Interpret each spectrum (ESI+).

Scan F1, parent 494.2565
105.071 9
126.022 66 C2H8NO3S+
131.085 10 C10H11+
143.086 8 C11H11+
155.085 16 C12H11+
157.101 21 C12H13+
173.096 21 C12H13O+
183.116 13 C14H15+
185.132 8 C14H17+
197.132 23 C15H17+
199.148 22 C15H19+
208.064 60 C7H14NO4S+
209.132 100 C16H17+
210.136 17
211.148 11 C16H19+
215.143 11
223.148 8 C17H19+
227.143 44 C16H19O+
293.189 18
315.210 10 C24H27+
317.225 10
333.220 50 C24H29O+
334.224 11
335.236 16
351.232 53 C24H31O2+
352.235 14
460.251 9
476.245 22 C26H38NO5S+ (H2O lost)
Result: Level 3: related to the [M+H-H2O]+ ion of taurohyocholic acid, CC(CCC(=O)NCCS(=O)(=O)O)C1CCC2C3C(O)C(O)C4CC(O)CCC4(C)C3CCC12C, with -H4 (-4.0313 Da). Ion formula C26H40NO6S+. The scaffold is a hypothesis. tR 239 s.

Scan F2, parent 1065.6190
379.300 7 C27H39O+
381.312 13
382.321 3
397.312 5
399.326 70 C27H43O2+
400.328 20
417.336 100 C27H45O3+
418.338 28
419.341 5
433.334 3
435.349 6 C24H51O4S+
453.358 4
460.254 3
461.270 19 C27H41O4S+
462.274 9
464.282 16
465.286 5
479.283 52 C27H43O5S+
480.284 13
481.285 3
497.292 99
498.296 29
499.292 8
500.296 7
515.303 3
522.289 3
Result: Ion formula C54H97O16S2+; adduct and structure open. Likely class: Steroids and steroid derivatives. tR 280 s.
Possible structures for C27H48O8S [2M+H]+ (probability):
24% 5b-Cyprinol sulfate, CC(CCCC(CO)COS(=O)(=O)O)C1CCC2C3C(O)CC4CC(O)CCC4(C)C3CC(O)C12C
7% CC(CCCC(CO)COS(=O)(=O)O)C1CCC2C3C(O)CC4CC(O)CCC4(C)C3C(O)CC12C
3% CC(CCCC(C)(O)COS(=O)(=O)O)C1CCC2C3C(O)CC4CC(O)CCC4(C)C3CC(O)C12C
66% not listed

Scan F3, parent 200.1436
143.073 13 C10H9N+•
144.078 3
157.089 13 C11H11N+•
170.097 94 C12H12N+ (C2H6 lost)
171.104 53 C12H13N+•
172.108 8
175.063 4
200.143 100 precursor
Result: Ion C14H18N+, likely [M+H]+ of C14H17N; structure open. Likely class: Quinolines and derivatives. tR 219 s.

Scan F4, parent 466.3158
145.102 9
147.118 12 C11H15+
157.101 8 C12H13+
158.082 28 C7H12NO3+ from *C(C)CCC(=O)NCC(=O)O
159.116 16 C12H15+
171.117 12 C13H15+
183.117 9 C14H15+
185.132 13 C14H17+
199.147 23 C15H19+
209.133 37 C16H17+
211.148 18 C16H19+
213.164 32 C16H21+
225.165 18
227.143 42 C16H19O+
227.179 22 C17H23+
228.145 9
229.159 10 C16H21O+
237.164 11 C18H21+
241.159 8 C17H21O+
241.196 14 C18H25+
243.173 9 C17H23O+
295.242 9
319.243 56
320.246 11
337.253 97 C24H33O+
338.257 26
412.285 100 C26H38NO3+ (3 H2O lost)
413.288 26
Result: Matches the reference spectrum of glycocholic acid. Formula C26H43NO6, ion [M+H]+, structure CC(CCC(=O)NCC(=O)O)C1CCC2C3C(O)CC4CC(O)CCC4(C)C3CC(O)C12C. No standard was run, so an isomer is possible. (Lipids and lipid-like molecules / Steroids and steroid derivatives). tR 269 s.

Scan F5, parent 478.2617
126.022 51 C2H8NO3S+
133.101 11 C10H13+
147.117 11 C11H15+
157.101 13 C12H13+
159.117 18 C12H15+
161.096 18 C11H13O+
163.111 15 C11H15O+
173.096 12 C12H13O+
173.133 12 C13H17+
175.111 24 C12H15O+
175.148 17 C13H19+
177.127 24 C12H17O+
189.127 16 C13H17O+
199.147 25 C15H19+
208.064 32 C7H14NO4S+
211.148 16 C16H19+
215.143 11 C15H19O+
217.158 54 C15H21O+
229.158 14 C16H21O+
257.189 10
317.225 12 C24H29+
335.237 57 C24H31O+
336.239 15
342.173 18 C17H28NO4S+
353.247 100 C24H33O2+
354.250 23
460.250 17 C26H38NO4S+ (H2O lost)
478.262 45 precursor
Result: Ion formula C26H40NO5S+; adduct and structure open. Likely class: Steroids and steroid derivatives. tR 285 s.

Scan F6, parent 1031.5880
337.252 11
462.267 100 C26H40NO4S+
463.270 30
464.268 8 C22H42NO7S+
480.277 52 C26H42NO5S+
481.281 15
482.279 4
498.288 38 C26H44NO6S+
499.291 11
500.290 3
516.298 15 C26H46NO7S+
517.302 4
1031.589 9 precursor
Result: Ion formula C52H91N2O14S2+; adduct and structure open. Likely class: Steroids and steroid derivatives. tR 240 s.

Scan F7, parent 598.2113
129.103 7
145.097 5
148.004 100 C2H7NNaO3S+
149.007 5
152.079 4
176.117 6
199.158 5
211.109 4 C13H16NaO+
214.175 5
227.174 7
229.157 5 C14H22NaO+
230.050 7 C5H12NO9+
236.099 4
311.945 4
337.250 14 C22H34NaO+
359.238 5 C21H36NaOS+
376.242 4
462.263 12
463.269 6
480.278 4
482.228 10
484.252 13 C22H39NNaO9+
500.243 61 C26H39NNaO5S+ (H2O4S lost)
501.250 20 C25H41O8S+ (CNNaOS lost)
502.254 19 C26H39NaO8+•
556.237 5
572.243 6
595.315 6
Result: Ion C26H41NNaO9S2+, likely [M+Na]+ of C26H41NO9S2; structure open. tR 222 s.
Possible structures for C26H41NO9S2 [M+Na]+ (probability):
19% CC(CCC(O)=NCCS(=O)(=O)O)C1CCC2C3C(=O)C=C4CC(OS(=O)(=O)O)CCC4(C)C3CCC12C
4% CC(CCC(=O)NCCS(=O)(=O)O)C1CCC2C3CCC4CC(OS(=O)(=O)O)CCC4(C)C3=CC(=O)C12C (in silico)
77% not listed

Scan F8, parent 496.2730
105.071 42
126.022 100 C2H8NO3S+
131.086 30 C10H11+
157.101 70 C12H13+
159.116 28 C12H15+
171.116 22 C13H15+
173.133 18 C13H17+
175.149 20
183.117 18 C14H15+
185.132 22 C14H17+
191.144 24
197.132 21 C15H17+
199.149 39 C15H19+
201.163 18 C15H21+
208.064 76 C7H14NO4S+
209.133 34 C16H17+
211.148 41 C16H19+
213.163 16
215.179 26 C16H23+
217.159 39
225.164 34 C17H21+
227.143 28 C16H19O+
293.227 17 C22H29+
317.226 50 C24H29+
335.237 77 C24H31O+
336.239 17
460.251 34 C26H38NO4S+ (2 H2O lost)
464.282 35
Result: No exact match. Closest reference: Taurocholic acid, CC(CCC(=O)NCCS(=O)(=O)O)C1CCC2C3C(O)CC4CC(O)CCC4(C)C3CC(O)C12C ([M+H-H2O]+ 498.2884), shifted by -2.0157 (-H2). That gives C26H42NO6S+. Treat the relationship as a lead only. tR 271 s.

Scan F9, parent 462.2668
105.070 21 C8H9+
119.086 14 C9H11+
126.022 82 C2H8NO3S+
131.086 32 C10H11+
133.102 23 C10H13+
143.085 13 C11H11+
145.102 25 C11H13+
147.118 14 C11H15+
157.101 38 C12H13+
159.117 31 C12H15+
161.133 29 C12H17+
173.133 19 C13H17+
175.148 15 C13H19+
177.127 13
183.117 13 C14H15+
185.134 21
197.133 13 C15H17+
199.148 100 C15H19+
200.151 15
201.163 15 C15H21+
208.064 39
209.133 22 C16H17+
211.148 14 C16H19+
213.164 39 C16H21+
227.142 13
319.240 19
337.251 30 C24H33O+
462.270 21 precursor
Result: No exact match. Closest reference: FA 22:6 amide of taurine ([M+H]+ 436.2516), shifted by +26.0157 (+C2H2). So [M+H]+ of C26H39NO4S. Probably C2H2 more (two carbons and a double bond); the site is not known. Treat the relationship as a lead only. tR 271 s.

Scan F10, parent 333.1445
184.111 3
198.083 3
212.098 7
213.101 19 C13H13N2O+
225.068 5
226.073 37 C13H10N2O2+•
227.075 6
227.119 12 C14H15N2O+
229.098 16
240.090 22 C14H12N2O2+•
241.097 100 C14H13N2O2+ (C3H8O3 lost)
242.101 11
255.112 30 C15H15N2O2+ (C2H6O3 lost)
256.118 3
283.108 35 C16H15N2O3+ (CH6O2 lost)
284.108 5
Result: Ion C17H21N2O5+, likely [M+H]+ of C17H20N2O5; structure open. tR 221 s.

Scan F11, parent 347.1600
198.082 4
212.096 5
213.102 18 C13H13N2O+
225.065 3
226.074 28 C13H10N2O2+•
227.079 6
227.117 13 C14H15N2O+
229.096 16 C13H13N2O2+
238.086 3
240.088 18 C14H12N2O2+•
241.097 100 C14H13N2O2+
242.100 16
255.113 37 C15H15N2O2+ (C3H8O3 lost)
256.116 6
268.084 3
283.108 40 C16H15N2O3+ (C2H8O2 lost)
284.108 5
Result: Ion C18H23N2O5+, likely [M+H]+ of C18H22N2O5; structure open. tR 248 s.

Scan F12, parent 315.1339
168.082 4
182.095 7
186.091 4 C12H12NO+
197.077 5
198.083 8
199.087 6 C12H11N2O+
199.121 11
210.092 13 C14H12NO+
211.086 5 C13H11N2O+
212.095 21
213.103 26 C13H13N2O+
214.108 5
225.065 10 C13H9N2O2+ (C4H10O2 lost)
226.074 40 C13H10N2O2+•
227.080 21
227.117 51 C14H15N2O+ (C3H4O3 lost)
228.087 7
228.119 7
229.099 10
237.104 6
238.086 6 C15H12NO2+ (C2H7NO2 lost)
239.085 5
240.089 37 C14H12N2O2+•
241.096 80
242.100 12
255.112 100 C15H15N2O2+ (C2H4O2 lost)
256.115 19
283.108 11 C16H15N2O3+ (CH4O lost)
Result: Ion C17H19N2O4+, likely [M+H]+ of C17H18N2O4; structure open. tR 247 s.

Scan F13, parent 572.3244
126.023 23
199.149 8
209.132 12 C16H17+
213.163 13 C16H21+
225.162 9
227.180 9 C17H23+
236.060 37 C8H14NO5S+
241.191 8
251.180 58 C19H23+
252.183 16
253.194 13 C19H25+
264.089 9
267.171 9
295.241 16 C22H31+
319.242 51
320.246 20
337.252 13
347.273 16 C26H35+
375.267 16
393.279 20 C27H37O2+
500.283 100 C29H42NO4S+ (H8O4 lost)
501.285 31
502.286 10
518.293 70 C29H44NO5S+ (3 H2O lost)
519.297 22
520.303 20
536.303 18 C29H46NO6S+ (2 H2O lost)
537.304 11
Result: Ion formula C29H50NO8S+; adduct and structure open. Likely class: Steroids and steroid derivatives. tR 269 s.

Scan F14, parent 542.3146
126.023 12 C2H8NO3S+
143.087 6
145.102 6 C11H13+
159.118 15
171.117 9 C13H15+
178.052 7
197.131 9
199.149 7 C15H19+
211.147 11
213.165 12 C16H21+
225.165 8
227.180 8 C17H23+
234.079 40 C9H16NO4S+
235.082 6
236.096 8
239.180 8 C18H23+
250.110 9 C10H20NO4S+
251.181 6
253.194 100 C19H25+
254.199 27
255.207 12
271.206 26 C19H27O+
307.240 19
335.273 9 C25H35+
363.270 19
364.270 7
488.282 41 C28H42NO4S+ (3 H2O lost)
489.282 13
Result: Ion formula C28H48NO7S+; adduct and structure open. Likely class: Steroids and steroid derivatives. tR 270 s.

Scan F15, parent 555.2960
126.022 7
145.100 5 C11H13+
159.117 9 C12H15+
199.151 4
201.164 4
213.165 9 C16H21+
227.179 4 C17H23+
239.181 4
241.196 7 C18H25+
250.112 20
251.179 4
253.197 10
254.202 4
255.210 8 C19H27+
267.212 10 C15H32NaS+
279.209 4
349.289 4
377.283 8
379.300 10 C22H44NaOS+
439.320 12
457.329 40 C27H46NaO4+ (H2O4S lost)
458.330 10
473.324 8 C27H46NaO5+ (H2O3S lost)
475.338 100 C27H48NaO5+ (SO3 lost)
476.342 26
502.298 20
503.301 5
504.313 24
Result: Ion C27H48NaO8S+, likely [M+Na]+ of C27H48O8S; structure open. Likely class: Steroids and steroid derivatives. tR 283 s.

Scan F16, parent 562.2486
126.022 100 C2H8NO3S+
133.101 32 C10H13+
135.117 18 C10H15+
145.101 33 C11H13+
147.117 30 C11H15+
149.133 21 C11H17+
157.101 24 C12H13+
159.117 35 C12H15+
161.133 33 C12H17+
175.148 26 C13H19+
177.127 17 C12H17O+
185.132 21 C14H17+
189.164 21 C14H21+
199.147 17
201.164 46 C15H21+
208.064 40 C7H14NO4S+
211.147 26 C16H19+
213.164 22 C16H21+
215.179 27 C16H23+
302.142 18 C14H24NO4S+
309.258 30 C23H33+
319.241 17 C24H31+
321.258 44 C24H33+
337.254 17
339.267 64
340.272 20
464.282 76 C26H42NO4S+ (H2O4S lost)
465.286 27
Result: Ion C26H44NO8S2+, likely [M+H-H2O]+ of C26H45NO9S2; structure open. Likely class: Steroids and steroid derivatives. tR 236 s.
Possible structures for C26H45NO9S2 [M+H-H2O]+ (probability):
30% Taurochenodeoxycholic acid 3-sulfate, CC(CCC(=O)NCCS(=O)(=O)O)C1CCC2C3C(O)CC4CC(OS(=O)(=O)O)CCC4(C)C3CCC12C
4% Taurochenodeoxycholic acid 7-sulfate, CC(CCC(=O)NCCS(=O)(=O)O)C1CCC2C3C(OS(=O)(=O)O)CC4CC(O)CCC4(C)C3CCC12C
66% not listed

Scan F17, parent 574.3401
126.022 38 C2H8NO3S+
145.101 16 C11H13+
157.103 12
159.118 20
211.149 13 C16H19+
213.163 17 C16H21+
225.163 19 C17H21+
236.060 13
239.181 13
241.197 13
250.111 24 C10H20NO4S+
251.180 27 C19H23+
253.195 46 C19H25+
269.188 18
271.205 19 C19H27O+
349.284 14
377.283 63 C27H37O+
378.284 26
395.293 70 C27H39O2+
396.296 14
491.331 38
492.337 14
502.299 100 C29H44NO4S+ (H8O4 lost)
503.302 43
504.304 13
520.310 68 C29H46NO5S+ (3 H2O lost)
521.312 28
522.311 12
Result: Ion C29H52NO8S+, likely [M+H]+ of C29H51NO8S; structure open. Likely class: Steroids and steroid derivatives. tR 259 s.

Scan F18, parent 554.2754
148.003 97
208.065 5 C7H14NO4S+
227.144 6 C11H24NaOS+
335.237 32 C24H31O+
336.241 15
375.231 12
393.239 34
394.245 7
411.251 57
412.253 15
429.261 100 C24H38NaO5+
430.264 24
447.271 49 C24H40NaO6+
448.275 15
460.254 15
461.251 8 C24H38NaO7+ (C2H7NOS lost)
482.234 32
483.231 8
498.194 7
500.244 36
501.245 13
516.207 5
518.252 29
519.259 11
534.215 11
536.263 18
537.264 6
552.227 31
Result: Ion C26H45NNaO8S+, likely [M+Na]+ of C26H45NO8S; structure open. Likely class: Steroids and steroid derivatives. tR 234 s.

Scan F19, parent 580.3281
142.938 10
148.004 100
149.004 3
381.307 4
400.305 3
401.283 5
457.330 11 C27H46NaO4+
458.330 5 C25H48NO4S+
526.294 62
527.300 22
528.302 9
542.280 3
544.305 16
545.312 8
562.316 15 C29H49NNaO6S+ (H2O lost)
563.323 6
580.326 4 precursor
Result: Ion C29H51NNaO7S+, likely [M+Na]+ of C29H51NO7S; structure open. Likely class: Steroids and steroid derivatives. tR 289 s.
Possible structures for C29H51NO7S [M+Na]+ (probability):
30% CC(CCCC(C)C1CCC2C3C(O)CC4CC(O)CCC4(C)C3CC(O)C12C)C(=O)NCCS(=O)(=O)O
70% not listed

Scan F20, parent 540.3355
107.087 12
126.023 38
131.083 9
145.101 32 C11H13+
147.117 10 C11H15+
157.101 15 C12H13+
159.116 39 C12H15+
161.132 10 C12H17+
173.132 13 C13H17+
185.134 15
187.145 11
197.131 10
199.151 15 C12H23S+
201.166 11 C12H25S+
213.164 19 C16H21+
222.080 10
227.185 16
241.194 25
250.111 35 C10H20NO4S+
253.195 36 C19H25+
254.197 10
269.193 14 C16H29OS+
281.225 11
361.287 9
379.300 69 C27H39O+
380.301 16
504.315 100 C29H46NO4S+ (2 H2O lost)
505.317 30
Result: Level 3: related to the [M+H-H2O]+ ion of (((3a,7a,14a)-3,7,14-trihydroxy-24-oxocholan-24-yl)amino)ethanesulfonic acid, CC(CCC(=O)NCCS(=O)(=O)O)C1CCC2(O)C3C(O)CC4CC(O)CCC4(C)C3CCC12C, with +C3H6 (+42.0470 Da). That gives C29H50NO6S+. The scaffold is a hypothesis. tR 288 s.

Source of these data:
Listed for the study as a whole: Alouatta sara, Amazona leucocephala, apteryx mantelli, Arapaima gigas
Instrument: maXis
Sample metadata: order: charadriiformes; material: gall bladder; method: positive ESI, C18, maXis qTOF; extract: methanol (100%)
Project: BileAcid - AnimalExtracts 88 positive
